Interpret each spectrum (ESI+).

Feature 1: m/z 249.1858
81.0708:24[C6H9+] 95.0864:34[C7H11+] 107.0863:36[C8H11+] 121.1019:25[C9H13+] 135.1174:31[C10H15+] 153.0916:26[C9H13O2+ (loss of C7H12)] 189.1644:30[C14H21+ (loss of C2H4O2)] 205.0867:27 231.1752:26[C16H23O+ (loss of H2O)] 249.1857:100[C16H25O2+ precursor]
-> The ion is C16H25O2+. Retention time: 336 s.

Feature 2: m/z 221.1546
81.0708:33[C6H9+] 95.0863:45[C7H11+] 105.0706:45[C8H9+] 107.0863:38[C8H11+] 109.1019:35[C8H13+] 119.0862:39[C9H11+] 133.1017:28[C10H13+ (loss of C4H8O2)] 147.1174:100[C11H15+ (loss of C3H6O2)] 161.1331:49[C12H17+ (loss of C2H4O2)] 203.1802:71
-> The ion is C14H21O2+. Retention time: 334 s.

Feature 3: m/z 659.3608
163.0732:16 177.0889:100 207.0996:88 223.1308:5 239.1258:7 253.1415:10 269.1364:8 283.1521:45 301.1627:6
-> No confident match or formula. Retention time: 335 s.

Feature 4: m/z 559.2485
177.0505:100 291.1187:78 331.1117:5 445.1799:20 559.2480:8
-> Not annotated. Retention time: 340 s.

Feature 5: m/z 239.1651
79.0552:29[C6H7+] 95.0864:28[C7H11+] 99.0813:100[C6H11O+] 105.0707:13[C8H9+] 107.0499:50[C7H7O+] 123.0811:25[C8H11O+] 175.1488:13[C13H19+ (loss of CH2O2 + H2O)] 203.1439:13[C14H19O+ (loss of 2 H2O)] 221.1544:20[C14H21O2+ (loss of H2O)] 239.1649:21[C14H23O3+ precursor]
-> The ion is C14H23O3+. Retention time: 333 s.

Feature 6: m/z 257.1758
79.0552:17[C6H7+] 81.0709:11[C6H9+] 95.0864:31[C7H11+] 99.0813:100[C6H11O+] 107.0500:40[C7H7O+] 123.0812:32[C8H11O+] 197.1545:65[C12H21O2+ (loss of C2H4O2)] 203.1439:12[C14H19O+ (loss of 3 H2O)] 221.1546:29[C14H21O2+ (loss of 2 H2O)] 239.1651:29[C14H23O3+ (loss of H2O)]
-> The ion is C14H25O4+. Retention time: 334 s.

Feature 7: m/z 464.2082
134.0605:5[C8H8NO+] 159.1174:6[C12H15+] 162.0554:5[C9H8NO2+] 204.0663:7[C11H10NO3+] 216.0662:12[C12H10NO3+] 230.0456:5[C12H8NO4+] 248.0561:100[C12H10NO5+] 400.1919:8[C26H26NO3+ (loss of CH2O2 + H2O)] 446.1976:17[C27H28NO5+ (loss of H2O)] 464.2082:7[C27H30NO6+ precursor]
-> Likely formula C27H29NO6 ([M+H]+, ion C27H30NO6+). Retention time: 336 s.
Ranked candidates for C27H29NO6 [M+H]+: CC=CC1C(C(=O)c2c(O)c(-c3ccc(O)cc3)c[nH]c2=O)C=C(C)C2CCC(C(=O)O)CC21 (22%); not listed (78%)

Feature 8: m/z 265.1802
81.0708:14[C6H9+] 85.0657:16[C5H9O+] 95.0864:26[C7H11+] 109.1019:7[C8H13+] 119.0861:7[C9H11+] 121.1019:5[C9H13+] 123.0448:19[C7H7O2+] 151.1486:9[C11H19+] 189.1648:6[C14H21+ (loss of C2H4O3)] 265.1820:100[C16H25O3+ precursor]
-> The ion is C16H25O3+. Retention time: 336 s.

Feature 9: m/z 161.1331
81.0708:4[C6H9+ (loss of C6H8)] 91.0551:4[C7H7+ (loss of C5H10)] 93.0707:3[C7H9+ (loss of C5H8)] 105.0707:29[C8H9+ (loss of C4H8)] 119.0863:75[C9H11+ (loss of C3H6)] 133.1018:21[C10H13+ (loss of C2H4)] 161.1331:100[C12H17+ precursor]
-> The ion is C12H17+. Retention time: 338 s.

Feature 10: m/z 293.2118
93.0708:42[C7H9+] 95.0864:44[C7H11+] 107.0863:42[C8H11+] 119.0862:37[C9H11+] 121.1019:41[C9H13+] 133.1017:44[C10H13+] 137.0967:100[C9H13O+] 173.1332:36[C13H17+] 275.2013:54[C18H27O2+ (loss of H2O)] 293.2119:74[C18H29O3+ precursor]
-> The ion is C18H29O3+. Likely class: Fatty Acyls. Retention time: 335 s.

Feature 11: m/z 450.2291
136.0764:34[C8H10NO+] 187.1491:20[C14H19+] 201.1645:27[C15H21+] 204.0663:26[C11H10NO3+] 216.0665:31[C12H10NO3+] 248.0563:100[C12H10NO5+] 328.1917:21[C20H26NO3+] 334.1449:24[C21H20NO3+] 432.2193:26[C27H30NO4+ (loss of H2O)] 450.2328:21[C27H32NO5+ precursor]
-> The ion is C27H32NO5+. Retention time: 339 s.

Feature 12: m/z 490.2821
187.1487:20[C14H19+] 189.1643:28[C14H21+] 200.0712:43[C12H10NO2+] 232.0611:34[C12H10NO4+] 242.0818:100[C14H12NO3+] 278.1019:16 400.2282:64[C27H30NO2+ (loss of H10O5)] 436.2494:47[C27H34NO4+ (loss of 3 H2O)] 454.2599:14[C27H36NO5+ (loss of 2 H2O)] 472.2708:43[C27H38NO6+ (loss of H2O)]
-> Likely formula C27H39NO7 ([M+H]+, ion C27H40NO7+). Retention time: 333 s.

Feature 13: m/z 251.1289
121.0291:13[C7H5O2+] 149.0603:99[C9H9O2+] 205.1231:100[C13H17O2+ (loss of CH2O2)] 233.1181:84[C14H17O3+ (loss of H2O)]
-> Likely formula C14H18O4 ([M+H]+, ion C14H19O4+). Retention time: 338 s.
Ranked candidates for C14H18O4 [M+H]+: 5-(4-ethoxyphenyl)-3-methyl-5-oxopentanoic acid, CCOc1ccc(C(=O)CC(C)CC(=O)O)cc1 (22%); 6-(4-ethoxyphenyl)-6-oxohexanoic acid, CCOc1ccc(C(=O)CCCCC(=O)O)cc1 (17%); not listed (61%)

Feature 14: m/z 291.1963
93.0707:52[C7H9+] 95.0864:59[C7H11+] 105.0707:38[C8H9+] 119.0862:68[C9H11+] 121.1019:42[C9H13+] 133.1018:100[C10H13+] 159.1175:75[C12H15+] 173.1332:41[C13H17+] 187.1488:51[C14H19+] 233.1545:39[C15H21O2+ (loss of C3H6O)]
-> The ion is C18H27O3+. Retention time: 337 s.

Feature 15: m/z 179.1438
79.0551:5[C6H7+] 93.0707:17[C7H9+ (loss of C5H10O)] 105.0706:10[C8H9+ (loss of C4H10O)] 107.0863:7[C8H11+ (loss of C4H8O)] 119.0862:19[C9H11+ (loss of C3H8O)] 121.1018:100[C9H13+ (loss of C3H6O)] 123.0811:12[C8H11O+ (loss of C4H8)] 133.1017:6[C10H13+ (loss of C2H6O)] 161.1331:55[C12H17+ (loss of H2O)] 179.1437:32[C12H19O+ precursor]
-> Likely formula C12H18O ([M+H]+, ion C12H19O+). Retention time: 338 s.

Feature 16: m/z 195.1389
79.0551:40[C6H7+] 81.0708:11[C6H9+] 93.0707:65[C7H9+] 107.0863:24[C8H11+ (loss of C4H8O2)] 121.0654:22[C8H9O+ (loss of C4H10O)] 133.1017:14[C10H13+ (loss of C2H6O2)] 135.0812:14[C9H11O+ (loss of C3H8O)] 135.1173:100[C10H15+ (loss of C2H4O2)] 149.1330:16[C11H17+ (loss of CH2O2)] 177.1280:27[C12H17O+ (loss of H2O)]
-> The ion is C12H19O2+. Retention time: 332 s.

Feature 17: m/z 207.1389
93.0707:100[C7H9+] 105.0706:19[C8H9+] 111.0811:15[C7H11O+ (loss of C6H8O)] 119.0862:20[C9H11+ (loss of C4H8O2)] 121.1018:41[C9H13+ (loss of C4H6O2)] 133.1017:39[C10H13+ (loss of C3H6O2)] 149.0966:27[C10H13O+ (loss of C3H6O)] 161.1330:36[C12H17+ (loss of CH2O2)] 189.1280:21[C13H17O+ (loss of H2O)] 207.1386:17[C13H19O2+ precursor]
-> The ion is C13H19O2+. Retention time: 338 s.

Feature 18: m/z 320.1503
112.0400:39[C5H6NO2+] 124.0399:20[C6H6NO2+] 138.0191:19[C6H4NO3+] 149.0967:88[C10H13O+] 156.0297:100[C6H6NO4+] 204.0663:30[C11H10NO3+] 266.1184:24[C17H16NO2+ (loss of 3 H2O)] 284.1290:48[C17H18NO3+ (loss of 2 H2O)] 302.1396:36[C17H20NO4+ (loss of H2O)] 320.1506:25[C17H22NO5+ precursor]
-> Likely formula C17H21NO5 ([M+H]+, ion C17H22NO5+). Retention time: 339 s.

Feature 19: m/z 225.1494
93.0707:100[C7H9+] 105.0706:14[C8H9+] 119.0862:16[C9H11+] 121.1018:45[C9H13+] 133.1017:77[C10H13+ (loss of C3H8O3)] 149.0966:12[C10H13O+ (loss of C3H8O2)] 151.1123:61[C10H15O+ (loss of C3H6O2)] 161.1330:46[C12H17+ (loss of CH2O2 + H2O)] 179.1436:13[C12H19O+ (loss of CH2O2)] 189.1280:14[C13H17O+ (loss of 2 H2O)]
-> Likely formula C13H20O3 ([M+H]+, ion C13H21O3+). Retention time: 337 s.

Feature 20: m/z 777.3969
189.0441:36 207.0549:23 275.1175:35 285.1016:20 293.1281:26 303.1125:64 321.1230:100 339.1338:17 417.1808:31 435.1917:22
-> No confident match or formula. Retention time: 340 s.

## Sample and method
Sample origin: Epicoccum nigrum
Instrument: Q Exactive
Preparation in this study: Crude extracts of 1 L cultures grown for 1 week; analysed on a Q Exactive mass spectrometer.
Study design: Crude extracts of fungal and bacterial strains isolated from citrus trees under high citrus greening (HLB) pressure were profiled by LC-MS. All strains inhibited Liberibacter crescens in vitro. The design has no replicated comparison groups.
Sample metadata: time: 1 week; strain: cf0051; setting: dark; material: crude extract of culture
Dataset: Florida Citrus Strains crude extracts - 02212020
